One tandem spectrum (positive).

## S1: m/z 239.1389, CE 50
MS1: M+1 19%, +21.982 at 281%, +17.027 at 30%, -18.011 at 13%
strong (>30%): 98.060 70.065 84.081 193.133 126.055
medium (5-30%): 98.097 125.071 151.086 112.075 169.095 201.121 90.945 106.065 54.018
Composition C12H19N2O3+; not identified further. Likely class: Carboxylic acids and derivatives. tR 1.6 min.
Fragment ions: 70.065: C4H8N+ (loss of C8H11NO3) | 84.081: C5H10N+ (loss of C7H9NO3) | 98.060: C5H8NO+ (loss of C7H11NO2) | 98.097: C6H12N+ (loss of C6H7NO3) | 106.065: C7H8N+ (loss of C5H11NO3) | 112.075: C6H10NO+ (loss of C6H9NO2) | 125.071: C6H9N2O+ (loss of C6H10O2) | 126.055: C6H8NO2+ (loss of C6H11NO) | 151.086: C8H11N2O+ (loss of C4H8O2) | 193.133: C11H17N2O+ (loss of CH2O2)
Possible structures for C12H20N2O4 [M+H-H2O]+ (probability): CCC(C)C(NC(=O)C1CCCN1C=O)C(=O)O (in silico) (0.06) | CCC(C)C(NC(=O)CN1CCCC1=O)C(=O)O (0.06) | CC(C)CC(NC(=O)C1CCCN1C=O)C(=O)O (in silico) (0.03) | something else (0.85)

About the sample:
Sample origin: Escherichia coli
MS platform: Thermo Orbitrap Exploris 240
Strain: clinical isolate
Time: 0 h
Treatment: untreated growth control
Material: culture supernatant
Project: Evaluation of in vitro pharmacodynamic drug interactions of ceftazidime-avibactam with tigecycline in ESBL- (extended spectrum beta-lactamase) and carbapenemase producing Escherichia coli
